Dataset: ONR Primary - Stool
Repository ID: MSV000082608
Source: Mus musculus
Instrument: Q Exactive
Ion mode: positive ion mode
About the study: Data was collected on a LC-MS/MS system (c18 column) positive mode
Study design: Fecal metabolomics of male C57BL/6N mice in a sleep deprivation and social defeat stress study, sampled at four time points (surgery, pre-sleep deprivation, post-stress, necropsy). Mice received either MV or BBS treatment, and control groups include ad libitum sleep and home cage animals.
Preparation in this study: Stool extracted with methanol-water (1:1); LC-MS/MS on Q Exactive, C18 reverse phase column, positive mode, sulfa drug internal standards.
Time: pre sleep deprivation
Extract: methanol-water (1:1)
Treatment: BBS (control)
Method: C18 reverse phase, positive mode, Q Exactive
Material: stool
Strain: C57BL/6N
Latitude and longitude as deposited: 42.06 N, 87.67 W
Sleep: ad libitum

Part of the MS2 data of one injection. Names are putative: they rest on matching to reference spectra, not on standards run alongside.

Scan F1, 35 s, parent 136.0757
- 55.9349;0.090
- 56.9652;0.133
- 72.9372;0.092
- 76.9332;0.047
- 79.0545;0.111 [C6H7+ loss of C2H3NO]
- 80.0495;0.045 [C5H6N+ loss of C3H4O]
- 81.0700;0.046 [C6H9+ loss of C2HNO]
- 90.9476;0.055
- 91.0542;1.000 [C7H7+ loss of CH3NO]
- 94.0652;0.033
- 107.0490;0.168 [C7H7O+ loss of CH3N]
- 108.0447;0.055 [C6H6NO+ loss of C2H4]
- 108.0808;0.051 [C7H10N+ loss of CO]
- 109.0647;0.085 [C7H9O+ loss of HCN]
- 117.9600;0.033
- 118.0650;0.183 [C8H8N+ loss of H2O]
- 119.0491;0.475 [C8H7O+ loss of NH3]
- 136.0755;0.759 [C8H10NO+ (precursor)]
What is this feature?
Ion formula C8H10NO+; adduct and structure open. Likely class: Phenols. (p = 1.00)

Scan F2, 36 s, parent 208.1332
- 55.0547;0.158 [C4H7+ loss of C8H11NO2]
- 70.0655;0.021
- 83.0493;0.072 [C5H7O+ loss of C7H11NO]
- 84.0809;0.095 [C5H10N+ loss of C7H8O2]
- 84.9598;0.124
- 91.0541;0.030 [C7H7+ loss of C5H11NO2]
- 101.0597;0.292 [C5H9O2+ loss of C7H9N]
- 107.0491;0.038 [C7H7O+ loss of C5H11NO]
- 108.0807;0.690 [C7H10N+ loss of C5H8O2]
- 119.0492;0.023
- 131.0497;0.036 [C9H7O+ loss of C3H11NO]
- 147.0801;0.024
- 149.0596;0.091 [C9H9O2+ loss of C3H9N]
- 162.0544;0.108
- 162.0912;0.074 [C10H12NO+ loss of C2H6O]
- 180.0650;0.029
- 190.0858;0.026
- 208.1329;1.000 [C12H18NO2+ (precursor)]
What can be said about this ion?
Ion formula C12H18NO2+; adduct and structure open. (p = 1.00)

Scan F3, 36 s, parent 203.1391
- 70.0653;0.739 [C4H8N+ loss of C5H11NO3]
- 84.0809;0.167 [C5H10N+ loss of C4H9NO3]
- 86.0965;0.981 [C5H12N+ loss of C4H7NO3]
- 98.0235;0.107 [C4H4NO2+ loss of C5H15NO]
- 100.0391;0.074 [C4H6NO2+ loss of C5H13NO]
- 114.0547;0.345 [C5H8NO2+ loss of C4H11NO]
- 116.0342;0.101 [C4H6NO3+ loss of C5H13N]
- 116.0706;0.686 [C5H10NO2+ loss of C4H9NO]
- 124.0758;0.165 [C7H10NO+ loss of C2H9NO2]
- 126.0548;0.185 [C6H8NO2+ loss of C3H11NO]
- 132.1018;1.000 [C6H14NO2+ loss of C3H5NO]
- 138.0551;0.158
- 138.0912;0.196 [C8H12NO+ loss of CH7NO2]
- 142.0863;0.223 [C7H12NO2+ loss of C2H7NO]
- 156.1026;0.073 [C8H14NO2+ loss of CH5NO]
- 156.1384;0.225
- 157.0762;0.084
- 184.0974;0.379
Which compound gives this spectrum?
Ion formula C9H19N2O3+; adduct and structure open. Likely class: Carboxylic acids and derivatives. (p = 1.00)

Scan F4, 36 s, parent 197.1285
- 70.0654;0.539 [C4H8N+ loss of C6H9NO2]
- 72.0810;0.105 [C4H10N+ loss of C6H7NO2]
- 84.0446;0.145 [C4H6NO+ loss of C6H11NO]
- 84.0808;0.126 [C5H10N+ loss of C5H7NO2]
- 86.0964;0.118 [C5H12N+ loss of C5H5NO2]
- 96.0444;0.626 [C5H6NO+ loss of C5H11NO]
- 110.0602;0.079 [C6H8NO+ loss of C4H9NO]
- 111.0917;0.087 [C6H11N2+ loss of C4H6O2]
- 114.0549;0.138 [C5H8NO2+ loss of C5H9N]
- 124.0756;0.369 [C7H10NO+ loss of C3H7NO]
- 134.0964;0.128 [C9H12N+ loss of CH5NO2]
- 136.0761;0.125 [C8H10NO+ loss of C2H7NO]
- 137.0596;0.087 [C8H9O2+ loss of C2H8N2]
- 138.0550;0.079 [C7H8NO2+ loss of C3H9N]
- 152.0705;0.248 [C8H10NO2+ loss of C2H7N]
- 170.0812;0.259
- 174.9852;0.110
- 197.1281;1.000 [C10H17N2O2+ (precursor)]
What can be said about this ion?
Ion formula C10H17N2O2+; adduct and structure open. Possibly formed in the source. (p = 1.00)

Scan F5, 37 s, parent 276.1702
- 70.0653;0.029
- 84.0808;0.355 [C5H10N+ loss of C10H12N2O2]
- 86.0963;0.033
- 91.0542;0.201 [C7H7+ loss of C8H15N3O2]
- 112.0393;0.036
- 112.0757;0.113 [C6H10NO+ loss of C9H12N2O]
- 120.0806;0.260 [C8H10N+ loss of C7H12N2O2]
- 129.1021;0.117 [C6H13N2O+ loss of C9H9NO]
- 130.0652;0.083 [C9H8N+ loss of C6H14N2O2]
- 138.0551;0.037
- 175.0868;0.224 [C10H11N2O+ loss of C5H11NO]
- 186.1277;0.092 [C13H16N+ loss of C2H6N2O2]
- 203.0811;0.092 [C11H11N2O2+ loss of C4H11N]
- 231.1493;0.189 [C14H19N2O+ loss of CH3NO]
- 258.1223;0.149
- 259.1440;1.000 [C15H19N2O2+ loss of NH3]
- 260.1474;0.085
- 276.1703;0.643 [C15H22N3O2+ (precursor)]
What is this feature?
Ion formula C15H22N3O2+; adduct and structure open. Likely class: Carboxylic acids and derivatives. (p = 1.00).
Possible structures for C15H21N3O2 [M+H]+ (probability): 0.41 3-(4-aminobutyl)-6-benzylpiperazine-2,5-dione, NCCCCC1NC(=O)C(Cc2ccccc2)NC1=O | 0.59 none of these

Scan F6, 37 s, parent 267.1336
- 55.0546;0.037 [C4H7+]
- 70.0654;0.028 [C4H8N+ loss of C9H11NO4]
- 84.0809;0.115 [C5H10N+ loss of C8H9NO4]
- 87.0442;0.032 [C4H7O2+ loss of C9H12N2O2]
- 96.0443;0.043 [C5H6NO+ loss of C8H13NO3]
- 101.0596;0.085 [C5H9O2+ loss of C8H10N2O2]
- 110.0963;0.027 [C7H12N+ loss of C6H7NO4]
- 122.0713;0.043
- 154.0858;0.036 [C8H12NO2+ loss of C5H7NO2]
- 166.0864;0.039 [C9H12NO2+ loss of C4H7NO2]
- 167.0810;0.038 [C8H11N2O2+ loss of C5H8O2]
- 168.0652;0.071 [C8H10NO3+ loss of C5H9NO]
- 181.0975;0.035 [C9H13N2O2+ loss of C4H6O2]
- 203.0810;0.037 [C11H11N2O2+ loss of C2H8O2]
- 221.1270;0.055
- 249.0863;0.030
- 250.1077;0.079 [C13H16NO4+ loss of NH3]
- 267.1340;1.000 [C13H19N2O4+ (precursor)]
What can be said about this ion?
Ion formula C13H19N2O4+; adduct and structure open. (p = 0.98)

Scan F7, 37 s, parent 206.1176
- 58.0655;0.023 [C3H8N+ loss of C9H8O2]
- 76.0757;0.017
- 84.0808;0.021
- 100.0756;0.066 [C5H10NO+ loss of C7H6O]
- 107.0491;0.545 [C7H7O+ loss of C5H9NO]
- 108.0445;0.013
- 118.0647;0.015
- 146.0600;0.061 [C9H8NO+ loss of C3H8O]
- 147.0800;0.025 [C10H11O+ loss of C2H5NO]
- 149.0598;0.155 [C9H9O2+ loss of C3H7N]
- 160.0760;0.013
- 161.0597;0.015
- 188.0708;0.078
- 206.1175;1.000 [C12H16NO2+ (precursor)]
Which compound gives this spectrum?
C12H16NO2+; most likely C12H15NO2 as [M+H]+. No structure assigned. (p = 0.73).
Possible structures (probability): 0.43 N-cyclopropyl-3-(4-hydroxyphenyl)propanamide, O=C(CCc1ccc(O)cc1)NC1CC1 as [M+H]+ | 0.03 O=C(CCc1ccc(O)cc1)NCCCO as [M+H-H2O]+ (in silico) | 0.54 none of these

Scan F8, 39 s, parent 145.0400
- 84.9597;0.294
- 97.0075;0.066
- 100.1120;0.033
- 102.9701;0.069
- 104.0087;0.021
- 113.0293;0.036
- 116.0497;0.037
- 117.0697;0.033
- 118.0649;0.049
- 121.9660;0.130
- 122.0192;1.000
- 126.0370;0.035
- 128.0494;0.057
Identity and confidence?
Unknown.

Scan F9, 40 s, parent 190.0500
- 84.0811;0.045
- 86.0965;0.298
- 87.1000;0.032
- 116.0498;0.051 [C8H6N+ loss of C2H2O3]
- 130.1230;0.140
- 132.1023;0.111
- 133.0644;0.025
- 134.0601;0.030
- 143.1185;0.112
- 144.0451;0.145 [C9H6NO+ loss of CH2O2]
- 145.0644;0.032
- 148.0407;0.031
- 162.0548;1.000 [C9H8NO2+ loss of CO]
- 172.9537;0.029
- 190.0497;0.361 [C10H8NO3+ (precursor)]
Identity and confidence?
C10H8NO3+; most likely C10H7NO3 as [M+H]+. No structure assigned. Likely class: Quinolines and derivatives. (p = 0.97).
Possible structures for C10H7NO3 [M+H]+ (probability): 0.30 Kynurenic acid, O=C(O)c1cc(=O)c2ccccc2[nH]1 | 0.09 8-hydroxy-2-quinolinecarboxylic acid, O=C(O)c1ccc2cccc(O)c2n1 | 0.61 none of these

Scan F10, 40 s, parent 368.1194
- 70.0655;0.074 [C4H8N+]
- 84.0808;0.108 [C5H10N+]
- 112.9138;0.045
- 136.0618;0.076 [C5H6N5+]
- 162.0774;0.079 [C7H8N5+]
- 192.0508;0.105
- 234.0614;0.100
- 252.0726;1.000 [C9H10N5O4+ loss of C5H8O3]
Best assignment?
C14H18N5O7+; most likely C14H17N5O7 as [M+H]+. No structure assigned. Likely class: Purine nucleosides. (p = 0.97).
Possible structures for C14H17N5O7 [M+H]+ (probability): 0.21 O=C(O)CC(Nc1ncnc2c1ncn2C1CC(O)C(CO)O1)C(=O)O (in silico) | 0.79 none of these

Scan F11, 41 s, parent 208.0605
- 55.0546;0.030
- 84.9601;0.106
- 91.0541;0.022
- 101.0598;0.066
- 107.0498;0.023
- 108.0808;0.133 [C7H10N+ loss of C3O4]
- 147.0808;0.022
- 149.0600;0.038
- 162.0549;1.000 [C9H8NO2+ loss of CH2O2]
- 163.0578;0.022
- 184.9693;0.022
- 190.0500;0.036
- 208.0607;0.036 [C10H10NO4+ (precursor)]
What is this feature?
C10H10NO4+; most likely C10H9NO4 as [M+H]+. No structure assigned. (p = 0.91)

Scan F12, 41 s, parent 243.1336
- 67.0541;0.054 [C5H7+ loss of C6H12N2O4]
- 70.0654;0.085 [C4H8N+ loss of C7H11NO4]
- 84.0444;0.622 [C4H6NO+ loss of C7H13NO3]
- 84.0808;0.348 [C5H10N+ loss of C6H9NO4]
- 86.0964;1.000 [C5H12N+ loss of C6H7NO4]
- 110.0710;0.072
- 116.8778;0.060
- 126.9286;0.059
- 129.1029;0.117 [C6H13N2O+ loss of C5H6O3]
- 132.1020;0.411 [C6H14NO2+ loss of C5H5NO2]
- 147.1879;0.064
- 193.9657;0.076
- 197.1278;0.503 [C10H17N2O2+ loss of CH2O2]
- 197.1659;0.110
- 225.1596;0.510
- 243.1350;0.149 [C11H19N2O4+ (precursor)]
Identity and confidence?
Ion formula C11H19N2O4+; adduct and structure open. Likely class: Carboxylic acids and derivatives. (p = 1.00)

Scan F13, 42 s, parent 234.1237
- 56.0501;0.046 [C3H6N+ loss of C9H10N2O2]
- 70.0654;0.088 [C4H8N+ loss of C8H8N2O2]
- 74.0603;0.494 [C3H8NO+ loss of C9H8N2O]
- 84.0810;0.065 [C5H10N+ loss of C7H6N2O2]
- 86.0965;0.117 [C5H12N+ loss of C7H4N2O2]
- 97.0763;0.075 [C5H9N2+ loss of C7H7NO2]
- 132.1019;0.078
- 133.0645;0.092 [C9H9O+ loss of C3H7N3O]
- 145.0654;0.059 [C10H9O+ loss of C2H7N3O]
- 150.0550;0.070 [C8H8NO2+ loss of C4H8N2]
- 161.0589;0.071 [C10H9O2+ loss of C2H7N3]
- 188.1104;0.075
- 189.0540;0.103
- 234.1245;1.000 [C12H16N3O2+ (precursor)]
Best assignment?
Tentative composition C12H16N3O2+. (p = 0.59)

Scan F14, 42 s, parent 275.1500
- 51.0779;0.047
- 70.0654;0.078 [C4H8N+]
- 84.0809;0.380 [C5H10N+ loss of C9H9N3O2]
- 86.0965;0.054 [C5H12N+ loss of C9H7N3O2]
- 107.0493;0.075 [C7H7O+ loss of C7H12N4O]
- 109.0760;0.111 [C6H9N2+ loss of C8H10N2O2]
- 110.0713;0.261 [C5H8N3+ loss of C9H11NO2]
- 120.0823;0.052
- 127.0978;0.237 [C5H11N4+ loss of C9H8O2]
- 175.0858;0.099 [C10H11N2O+ loss of C4H8N2O]
- 215.1180;0.526 [C13H15N2O+ loss of CH4N2O]
- 229.0976;0.080 [C13H13N2O2+ loss of CH6N2]
- 257.1399;0.623 [C14H17N4O+ loss of H2O]
- 259.1441;0.394
- 260.1227;0.060
- 275.1505;1.000 [C14H19N4O2+ (precursor)]
Which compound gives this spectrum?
Ion formula C14H19N4O2+; adduct and structure open. (p = 0.97)

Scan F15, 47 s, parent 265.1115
- 84.0810;0.068 [C5H10N+ loss of C7H7N3OS]
- 122.0713;1.000 [C6H8N3+ loss of C6H9NOS]
- 123.9663;0.052
- 140.9239;0.055
- 144.0482;0.307 [C6H10NOS+ loss of C6H7N3]
- 164.1071;0.094 [C10H14NO+ loss of C2H3N3S]
- 165.1021;0.072 [C9H13N2O+ loss of C3H4N2S]
- 206.2074;0.056
- 229.1607;0.051
What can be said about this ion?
Ion formula C12H17N4OS+; adduct and structure open. Likely class: Diazines. (p = 0.99)

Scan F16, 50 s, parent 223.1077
- 84.0808;0.096 [C5H10N+ loss of C6H5NO3]
- 120.0808;1.000 [C8H10N+ loss of C3H5NO3]
- 166.0865;0.407 [C9H12NO2+ loss of C2H3NO]
- 167.0646;0.053
- 177.1019;0.101 [C10H13N2O+ loss of CH2O2]
- 185.0588;0.053
Which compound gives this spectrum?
[M+H]+ of C11H14N2O3: Glycyl-phenylalanine, NCC(=O)NC(Cc1ccccc1)C(=O)O, or an isomer much like it. Likely class: Carboxylic acids and derivatives. (p = 0.93).
Possible structures for C11H14N2O3 [M+H]+ (probability): 0.93 Glycyl-phenylalanine, NCC(=O)NC(Cc1ccccc1)C(=O)O | 0.07 none of these

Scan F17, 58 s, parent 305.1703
- 70.0653;0.044 [C4H8N+]
- 82.0653;0.047 [C5H8N+]
- 84.0813;0.046 [C5H10N+]
- 98.0602;0.048 [C5H8NO+]
- 100.0757;1.000 [C5H10NO+]
- 116.0704;0.056 [C5H10NO2+ loss of C8H15NO4]
- 120.0808;0.039
- 128.0707;0.050 [C6H10NO2+ loss of C7H15NO4]
- 132.1016;0.068 [C6H14NO2+ loss of C7H11NO4]
- 146.0811;0.696 [C6H12NO3+ loss of C7H13NO3]
- 161.0703;0.038
- 217.1328;0.087
- 245.1287;0.372
- 246.0782;0.045
- 246.1311;0.049
- 259.1652;0.234 [C12H23N2O4+ loss of CH2O2]
- 287.1547;0.039
- 301.0376;0.040
Identity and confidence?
C13H25N2O6+; most likely C13H24N2O6 as [M+H]+. No structure assigned. (p = 0.95).
Possible structures for C13H24N2O6 [M+H]+ (probability): 0.05 CCC(C)C(NC(=O)C(NC(C)C(=O)O)C(C)O)C(=O)O (in silico) | 0.05 CCC(C)C(NC(=O)C(C)NC(C(=O)O)C(C)O)C(=O)O (in silico) | 0.90 none of these

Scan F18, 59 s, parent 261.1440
- 58.9707;0.023
- 69.0701;0.035
- 72.0809;0.023
- 84.0445;0.359 [C4H6NO+ loss of C7H15NO4]
- 84.0810;0.031
- 86.0965;1.000 [C5H12N+ loss of C6H9NO5]
- 130.0498;0.188 [C5H8NO3+ loss of C6H13NO2]
- 130.0867;0.033
- 132.1018;0.583 [C6H14NO2+ loss of C5H7NO3]
- 198.1126;0.195 [C10H16NO3+ loss of CH5NO2]
- 202.1441;0.053
- 244.1176;0.048 [C11H18NO5+ loss of NH3]
Which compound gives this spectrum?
Neutral formula C11H20N2O5 ([M+H]+); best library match gamma-Glutamylleucine, SMILES CC(C)CC(NC(=O)CCC(N)C(=O)O)C(=O)O. Regioisomers cannot be ruled out by MS2. (Organic acids and derivatives > Carboxylic acids and derivatives)

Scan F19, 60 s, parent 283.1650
- 55.0548;0.057 [C4H7+]
- 59.0496;0.008
- 65.9580;0.007
- 83.0604;0.148 [C4H7N2+]
- 84.0807;0.007
- 101.0599;0.068 [C5H9O2+ loss of C9H14N2O2]
- 160.8720;0.007
- 166.0504;0.030 [C8H8NO3+ loss of C6H15NO]
- 183.1126;0.235 [C9H15N2O2+ loss of C5H8O2]
- 237.1595;0.008
- 283.1647;1.000 [C14H23N2O4+ (precursor)]
Identity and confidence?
Tentative composition C14H23N2O4+. (p = 0.62).
Possible structures for C14H23N2O4 [M]+ (probability): 0.16 Cc1n(CCCCC(=O)O)cc[n+]1CCCCC(=O)O (in silico) | 0.84 none of these

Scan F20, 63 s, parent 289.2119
- 53.0773;0.032
- 64.9366;0.037
- 84.0808;1.000 [C5H10N+]
- 100.1120;0.104 [C6H14N+ loss of C8H15NO4]
- 130.0862;0.702 [C6H12NO2+ loss of C8H17NO2]
- 160.1335;0.073 [C8H18NO2+ loss of C6H11NO2]
- 166.1589;0.068 [C11H20N+ loss of C3H9NO4]
- 229.1905;0.634 [C12H25N2O2+ loss of C2H4O2]
- 251.9545;0.049
- 289.2106;0.619 [C14H29N2O4+ (precursor)]
What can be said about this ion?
C14H29N2O4+; most likely C14H28N2O4 as [M+H]+. No structure assigned. Likely class: Carboxylic acids and derivatives. (p = 0.96)

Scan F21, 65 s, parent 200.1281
- 56.0501;0.112 [C3H6N+ loss of C7H12O3]
- 74.0967;0.208 [C4H12N+ loss of C6H6O3]
- 86.0968;0.041 [C5H12N+ loss of C5H6O3]
- 95.0852;0.031
- 100.0755;0.054 [C5H10NO+ loss of C5H8O2]
- 109.1013;0.182 [C8H13+ loss of C2H5NO3]
- 113.9639;0.033
- 137.0968;0.034
- 140.1437;0.050
- 141.9417;0.032
- 154.1227;1.000 [C9H16NO+ loss of CH2O2]
- 155.1264;0.035
- 155.9748;0.051
- 168.1729;0.030
- 172.1327;0.425 [C9H18NO2+ loss of CO]
- 176.9805;0.041
- 182.1173;0.032
- 200.1286;0.158 [C10H18NO3+ (precursor)]
Best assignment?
Ion formula C10H18NO3+; adduct and structure open. Likely class: Carboxylic acids and derivatives. (p = 1.00)

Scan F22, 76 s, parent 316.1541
- 55.0547;0.085 [C4H7+]
- 71.0479;0.048
- 81.0069;0.055
- 84.0808;0.118 [C5H10N+]
- 86.0963;0.055 [C5H12N+]
- 124.8863;0.061
- 216.1020;0.361 [C13H14NO2+ loss of C5H8O2]
- 285.1349;0.062 [C17H19NO3+•]
- 316.1545;1.000 [C18H22NO4+ (precursor)]
Which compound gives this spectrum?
Ion formula C18H22NO4+; adduct and structure open. (p = 0.99)

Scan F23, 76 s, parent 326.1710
- 70.0653;0.407 [C4H8N+]
- 110.0714;0.151 [C5H8N3+]
- 156.0771;0.133 [C6H10N3O2+ loss of C9H14O3]
- 213.1239;0.098 [C10H17N2O3+ loss of C5H7NO2]
- 309.1417;0.090
- 326.1698;1.000 [C15H24N3O5+ (precursor)]
Best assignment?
Tentative composition C15H24N3O5+. (p = 0.81)

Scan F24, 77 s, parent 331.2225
- 54.0735;0.043
- 84.0808;0.925 [C5H10N+]
- 105.0433;0.050
- 106.0467;0.049
- 130.0861;1.000 [C6H12NO2+]
- 155.8448;0.053
- 163.8491;0.055
- 201.8967;0.048
- 268.1913;0.259 [C15H26NO3+ loss of CH5NO2]
- 331.2231;0.646 [C16H31N2O5+ (precursor)]
Best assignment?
C16H31N2O5+; most likely C16H30N2O5 as [M+H]+. No structure assigned. (p = 0.95).
Possible structures for C16H30N2O5 [M+H]+ (probability): 0.12 NC(CCCCNC(=O)CCCCCCCCC(=O)O)C(=O)O (in silico) | 0.07 NCCCCC(NC(=O)CCCCCCCCC(=O)O)C(=O)O (in silico) | 0.81 none of these

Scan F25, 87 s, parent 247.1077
- 83.9729;0.068
- 115.0387;0.063 [C5H7O3+ loss of C8H8N2]
- 146.0592;0.085 [C9H8NO+ loss of C4H7NO2]
- 156.0809;1.000 [C11H10N+ loss of C2H5NO3]
- 168.0804;0.078 [C12H10N+ loss of CH5NO3]
- 170.0602;0.122 [C11H8NO+ loss of C2H7NO2]
- 174.0914;0.110 [C11H12NO+ loss of C2H3NO2]
- 188.0708;0.117 [C11H10NO2+ loss of C2H5NO]
- 196.9480;0.096
- 229.0977;0.086 [C13H13N2O2+ loss of H2O]
- 230.0815;0.457 [C13H12NO3+ loss of NH3]
Best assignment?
C13H15N2O3+; most likely C13H14N2O3 as [M+H]+. No structure assigned. (p = 0.96).
Possible structures for C13H14N2O3 [M+H]+ (probability): 0.36 O=C(O)C1Cc2c([nH]c3ccccc23)C(CO)N1 | 0.04 N-Acetyltryptophan, CC(=O)NC(Cc1c[nH]c2ccccc12)C(=O)O | 0.60 none of these

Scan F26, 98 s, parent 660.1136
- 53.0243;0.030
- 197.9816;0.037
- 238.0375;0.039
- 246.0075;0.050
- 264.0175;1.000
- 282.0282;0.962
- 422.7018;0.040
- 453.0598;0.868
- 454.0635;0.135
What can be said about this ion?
Not annotated.

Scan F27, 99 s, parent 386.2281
- 95.0603;0.040 [C5H7N2+]
- 97.0647;0.035 [C6H9O+]
- 110.0712;0.370 [C5H8N3+]
- 112.0867;0.036 [C5H10N3+]
- 156.0766;0.166 [C6H10N3O2+]
- 264.2257;0.020
- 309.0266;0.017
- 340.2224;0.259 [C17H30N3O4+ loss of CH2O2]
- 386.2286;1.000 [C18H32N3O6+ (precursor)]
What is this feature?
Tentative composition C18H32N3O6+. Likely class: Carboxylic acids and derivatives. (p = 0.62)

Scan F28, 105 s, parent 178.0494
- 58.0656;0.069
- 73.9230;0.032
- 91.0540;0.090 [C7H7+ loss of C2HNO3]
- 104.0496;0.140 [C7H6N+ loss of C2H2O3]
- 119.0492;0.300 [C8H7O+ loss of CHNO2]
- 129.8875;0.032
- 132.0440;0.298 [C8H6NO+ loss of CH2O2]
- 150.0550;0.051 [C8H8NO2+ loss of CO]
- 150.9300;0.039
- 160.0390;0.588 [C9H6NO2+ loss of H2O]
- 178.0497;1.000 [C9H8NO3+ (precursor)]
Annotation?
Ion formula C9H8NO3+; adduct and structure open. (p = 0.99)

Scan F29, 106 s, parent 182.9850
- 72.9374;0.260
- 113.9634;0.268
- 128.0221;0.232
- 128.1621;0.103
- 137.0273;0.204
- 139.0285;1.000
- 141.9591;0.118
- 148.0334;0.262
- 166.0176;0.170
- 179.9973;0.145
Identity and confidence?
Unknown.
